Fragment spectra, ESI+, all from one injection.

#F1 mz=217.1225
83.0493  11 <C5H7O+>
111.0441  100 <C6H7O2+>
131.0856  11 <C10H11+ (C4H6O2 lost)>
142.0779  7
143.0856  7 <C11H11+ (C3H6O2 lost)>
145.1012  6 <C11H13+ (C3H4O2 lost)>
156.0935  17 <C12H12+•>
157.1013  63 <C12H13+ (C2H4O2 lost)>
171.1169  69 <C13H15+ (CH2O2 lost)>
173.1326  11 <C13H17+ (CO2 lost)>
175.1118  19 <C12H15O+ (C2H2O lost)>
189.1275  43 <C13H17O+ (CO lost)>
199.1118  33 <C14H15O+ (H2O lost)>
217.1226  67 <precursor>
The ion is C14H17O2+. It comes off at 8.9 min.

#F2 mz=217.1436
79.0544  7 <C6H7+>
81.0701  5 <C6H9+>
83.0857  17 <C6H11+>
93.0700  7 <C7H9+>
97.1013  69 <C7H13+>
107.0856  29 <C8H11+>
111.0805  3
125.0962  100 <C8H13O+ (C3H8O3 lost)>
135.0805  24 <C9H11O+ (C2H10O3 lost)>
153.0911  19 <C9H13O2+ (C2H8O2 lost)>
157.1223  9 <C9H17O2+ (C2H4O2 lost)>
171.1017  5 <C9H15O3+ (C2H6O lost)>
185.1174  3
203.1279  58 <C10H19O4+ (CH2 lost)>
C11H21O4+; most likely C11H20O4 as [M+H]+. No structure assigned. Class: Fatty Acyls. It comes off at 9.2 min.
Structure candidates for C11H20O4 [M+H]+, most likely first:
  Dimethyl azelate, COC(=O)CCCCCCCC(=O)OC, p=58%
  10-Methoxy-10-oxodecanoic acid, COC(=O)CCCCCCCCC(=O)O, p=4%
  other, p=38%

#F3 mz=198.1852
81.0702  31 <C6H9+>
83.0857  55 <C6H11+>
91.0543  47 <C7H7+>
93.0701  24 <C7H9+>
95.0856  29 <C7H11+>
97.0648  18 <C6H9O+>
97.1013  40 <C7H13+>
107.0856  33 <C8H11+ (C4H13NO lost)>
121.1014  29 <C9H13+ (C3H11NO lost)>
133.9673  18
163.1484  81 <C12H19+ (H2O + NH3 lost)>
180.1749  41 <C12H22N+ (H2O lost)>
181.1589  48 <C12H21O+ (NH3 lost)>
198.1854  100 <precursor>
The ion is C12H24NO+. It comes off at 9.1 min.

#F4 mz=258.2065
81.0700  10 <C6H9+>
83.0857  8 <C6H11+>
93.0699  4
95.0855  8 <C7H11+>
97.1012  6 <C7H13+>
107.0855  8 <C8H11+>
121.1012  7 <C9H13+>
163.1482  22 <C12H19+ (C2H9NO3 lost)>
173.1325  8 <C13H17+ (CH11NO3 lost)>
180.1747  24 <C12H22N+ (C2H6O3 lost)>
181.1587  11 <C12H21O+ (C2H7NO2 lost)>
198.1852  5 <C12H24NO+ (C2H4O2 lost)>
208.1695  6 <C13H22NO+ (CH6O2 lost)>
226.1802  100 <C13H24NO2+ (CH4O lost)>
The ion is C14H28NO3+. Class: Fatty Acyls. It comes off at 9.1 min.

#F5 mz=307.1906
95.0857  22 <C7H11+>
97.0649  30 <C6H9O+>
107.0856  18 <C8H11+>
109.0650  25 <C7H9O+>
113.0961  47 <C7H13O+>
119.0856  19 <C9H11+>
121.1012  19 <C9H13+>
145.1013  18 <C11H13+>
151.0755  24 <C9H11O2+>
155.1067  100 <C9H15O2+>
205.1227  26 <C13H17O2+>
231.1383  30 <C15H19O2+ (C3H8O2 lost)>
289.1802  33 <C18H25O3+ (H2O lost)>
307.1900  42 <precursor>
The ion is C18H27O4+. It comes off at 9.2 min.

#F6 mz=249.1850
119.0856  12 <C9H11+>
133.1012  15 <C10H13+>
147.1169  12 <C11H15+>
161.0962  43 <C11H13O+ (C5H12O lost)>
165.0549  16
175.1117  13 <C12H15O+ (C4H10O lost)>
189.0908  11
189.1275  18 <C13H17O+ (C3H8O lost)>
189.1636  9 <C14H21+ (C2H4O2 lost)>
191.1068  13 <C12H15O2+ (C4H10 lost)>
207.1016  16
231.1405  12
231.1746  100 <C16H23O+ (H2O lost)>
249.1851  68 <precursor>
The ion is C16H25O2+. It comes off at 9.1 min.

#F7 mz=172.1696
81.0700  1 <C6H9+ (C4H13NO lost)>
83.0857  1
85.1013  1 <C6H13+ (C4H9NO lost)>
88.0758  20 <C4H10NO+ (C6H12 lost)>
95.0856  1 <C7H11+ (C3H11NO lost)>
100.0755  1 <C5H10NO+ (C5H12 lost)>
102.0914  10 <C5H12NO+ (C5H10 lost)>
109.1014  1 <C8H13+ (C2H9NO lost)>
116.1070  3 <C6H14NO+ (C4H8 lost)>
130.1227  1
130.9665  1
148.9768  2
154.0863  1
172.1698  100 <precursor>
C10H22NO+; most likely C10H21NO as [M+H]+. No structure assigned. It comes off at 9.1 min.
Structure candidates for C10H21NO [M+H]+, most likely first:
  Decanamide, CCCCCCCCCC(N)=O, p=12%
  N,N-Dimethyloctanamide, CCCCCCCC(=O)N(C)C, p=7%
  other, p=81%

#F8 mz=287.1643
101.0599  17 <C5H9O2+>
107.0855  16 <C8H11+>
145.1012  14 <C11H13+>
157.1015  17 <C12H13+>
159.1173  15 <C12H15+>
171.1169  16 <C13H15+>
173.0964  21 <C12H13O+>
185.1319  18 <C14H17+>
199.1485  14 <C15H19+ (C3H4O3 lost)>
213.1025  15
227.1444  22
241.1588  24 <C17H21O+ (CH2O2 lost)>
269.1542  31 <C18H21O2+ (H2O lost)>
287.1643  100 <precursor>
The ion is C18H23O3+. It comes off at 9.0 min.

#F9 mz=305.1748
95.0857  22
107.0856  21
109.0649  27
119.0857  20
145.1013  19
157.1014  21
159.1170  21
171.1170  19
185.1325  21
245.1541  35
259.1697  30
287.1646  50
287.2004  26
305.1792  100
Not annotated. It comes off at 9.1 min.

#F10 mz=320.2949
81.0701  1
83.0857  7 <C6H11+>
85.1014  1
91.0543  36 <C7H7+>
95.0855  1
97.1013  8 <C7H13+>
109.1013  1
111.1169  4 <C8H15+>
136.1122  26 <C9H14N+>
183.1745  10 <C12H23O+>
210.2214  1
212.2374  6 <C14H30N+>
228.2324  5 <C14H30NO+ (C7H8 lost)>
320.2953  100 <precursor>
C21H38NO+; most likely C21H38NO as [M]+. No structure assigned. Class: Benzene and substituted derivatives. It comes off at 9.1 min.

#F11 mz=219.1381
107.0856  6 <C8H11+>
119.0857  6 <C9H11+>
131.0857  9 <C10H11+ (C4H8O2 lost)>
135.0806  7 <C9H11O+ (C5H8O lost)>
145.1013  12 <C11H13+ (C3H6O2 lost)>
159.0808  8 <C11H11O+ (C3H8O lost)>
159.1171  14 <C12H15+ (C2H4O2 lost)>
163.0755  14 <C10H11O2+ (C4H8 lost)>
173.0962  7 <C12H13O+ (C2H6O lost)>
173.1325  12 <C13H17+ (CH2O2 lost)>
177.1273  6 <C12H17O+ (C2H2O lost)>
201.0911  6
201.1279  7 <C14H17O+ (H2O lost)>
219.1381  100 <precursor>
The ion is C14H19O2+. It comes off at 9.1 min.

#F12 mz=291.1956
95.0856  10 <C7H11+>
119.0855  10 <C9H11+>
133.1012  12 <C10H13+>
171.1170  11 <C13H15+>
175.1118  16 <C12H15O+>
203.1432  12 <C14H19O+ (C4H8O2 lost)>
213.1637  11 <C16H21+ (C2H6O3 lost)>
229.1588  14 <C16H21O+ (C2H6O2 lost)>
231.1386  13 <C15H19O2+ (C3H8O lost)>
231.1744  29 <C16H23O+ (C2H4O2 lost)>
243.2514  36
255.1741  18 <C18H23O+ (2 H2O lost)>
273.1850  100 <C18H25O2+ (H2O lost)>
291.1954  59 <precursor>
C18H27O3+; most likely C18H26O3 as [M+H]+. No structure assigned. It comes off at 9.1 min.

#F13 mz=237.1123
95.0856  57 <C7H11+>
107.0856  77 <C8H11+>
109.1013  91 <C8H13+>
121.1013  100 <C9H13+>
137.0962  79 <C9H13O+>
151.1118  61 <C10H15O+ (C3H2O3 lost)>
159.1170  60 <C12H15+ (CH2O4 lost)>
161.1326  68
177.1277  89
177.1638  78
179.1432  77
205.1224  64
219.1389  56
219.1743  88
The ion is C13H17O4+. It comes off at 9.3 min.

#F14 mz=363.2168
91.0543  23 <C7H7+>
93.0700  14 <C7H9+>
95.0856  14 <C7H11+>
107.0855  18 <C8H11+>
119.0855  16 <C9H11+>
129.0548  43 <C6H9O3+>
133.1012  14 <C10H13+>
159.1168  18 <C12H15+>
271.1696  16 <C18H23O2+ (C3H8O3 lost)>
313.1803  14 <C20H25O3+ (CH6O2 lost)>
331.1904  24 <C20H27O4+ (CH4O lost)>
345.1688  14
345.2065  22 <C21H29O4+ (H2O lost)>
363.2167  100 <precursor>
The ion is C21H31O5+. It comes off at 9.2 min.

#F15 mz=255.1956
95.0856  31 <C7H11+>
107.0856  40 <C8H11+>
109.1013  67 <C8H13+>
121.1012  45 <C9H13+>
135.1168  29 <C10H15+>
137.0962  25 <C9H13O+>
151.1118  20 <C10H15O+>
161.1326  27 <C12H17+ (C3H10O3 lost)>
177.1639  30 <C13H21+ (C2H6O3 lost)>
179.1431  28 <C12H19O+ (C3H8O2 lost)>
191.1795  75 <C14H23+ (CH2O2 + H2O lost)>
209.1172  41
219.1745  47 <C15H23O+ (2 H2O lost)>
237.1851  100 <C15H25O2+ (H2O lost)>
The ion is C15H27O3+. It comes off at 9.3 min.

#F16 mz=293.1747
107.0856  36 <C8H11+>
119.0856  38 <C9H11+>
121.1013  37 <C9H13+>
123.0806  68 <C8H11O+>
133.1013  33 <C10H13+>
159.1170  34 <C12H15+>
173.1326  37
191.1065  34 <C12H15O2+>
215.1071  32 <C14H15O2+ (C3H10O2 lost)>
219.1376  32 <C14H19O2+ (C3H6O2 lost)>
233.1538  41 <C15H21O2+ (C2H4O2 lost)>
247.1694  51 <C16H23O2+ (CH2O2 lost)>
275.1643  84 <C17H23O3+ (H2O lost)>
293.1744  100 <precursor>
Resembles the [M+H]+ spectrum of parthenolide (C=C1C(=O)OC2C1CCC(C)=CCCC1(C)OC21, m/z 249.1485); the precursor differs by +C2H4O. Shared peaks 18, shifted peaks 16. So [M+H]+ of C17H24O4. Treat the relationship as a lead only. It comes off at 8.9 min.

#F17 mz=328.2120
149.0963  32 <C10H13O+>
158.1177  36 <C8H16NO2+>
176.1283  14 <C8H18NO3+>
191.1068  13
201.1638  22 <C15H21+>
215.1434  10 <C15H19O+>
219.1016  12
229.1589  58 <C16H21O+ (CH9NO4 lost)>
247.1696  34 <C16H23O2+ (CH7NO3 lost)>
257.1539  26 <C17H21O2+ (H9NO3 lost)>
265.1804  10 <C16H25O3+ (CH5NO2 lost)>
275.1644  100 <C17H23O3+ (2 H2O + NH3 lost)>
293.1750  59 <C17H25O4+ (H2O + NH3 lost)>
311.1857  47 <C17H27O5+ (NH3 lost)>
The ion is C17H30NO5+. It comes off at 9.0 min.

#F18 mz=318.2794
81.0700  2
84.0810  5 <C5H10N+>
85.0649  3
91.0543  40 <C7H7+>
95.0855  3
109.1013  7 <C8H13+>
113.0597  5
127.1118  12 <C8H15O+>
136.1123  5 <C9H14N+>
183.1745  100 <C12H23O+>
226.2167  8 <C14H28NO+ (C7H8 lost)>
318.2794  93 <precursor>
The ion is C21H36NO+. Class: Benzene and substituted derivatives. It comes off at 9.1 min.

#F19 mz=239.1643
85.0649  32 <C5H9O+>
89.0598  25
109.0649  23 <C7H9O+>
119.0857  11 <C9H11+>
121.1012  13 <C9H13+>
123.0805  25 <C8H11O+>
133.0861  10
137.0962  41 <C9H13O+>
151.0755  15 <C9H11O2+ (C5H12O lost)>
179.1068  23 <C11H15O2+ (C3H8O lost)>
179.1429  11 <C12H19O+ (C2H4O2 lost)>
193.1225  38 <C12H17O2+ (C2H6O lost)>
221.1539  41 <C14H21O2+ (H2O lost)>
239.1645  100 <precursor>
C14H23O3+; most likely C14H22O3 as [M+H]+. No structure assigned. It comes off at 9.0 min.

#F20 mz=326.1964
111.0806  5 <C7H11O+>
127.0755  100 <C7H11O2+>
139.0392  5 <C7H7O3+>
151.0755  6 <C9H11O2+>
155.1065  5 <C9H15O2+>
156.1102  6
165.0913  5 <C10H13O2+>
179.1066  7 <C11H15O2+>
207.1019  21 <C12H15O3+>
223.0965  6 <C12H15O4+>
263.1646  10 <C16H23O3+ (CH5NO2 lost)>
291.1593  13 <C17H23O4+ (H2O + NH3 lost)>
309.1697  9 <C17H25O5+ (NH3 lost)>
326.1969  15 <precursor>
The ion is C17H28NO5+. It comes off at 9.2 min.

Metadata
Source given for the study: environmental samples
Mass spectrometer: Q Exactive
Sample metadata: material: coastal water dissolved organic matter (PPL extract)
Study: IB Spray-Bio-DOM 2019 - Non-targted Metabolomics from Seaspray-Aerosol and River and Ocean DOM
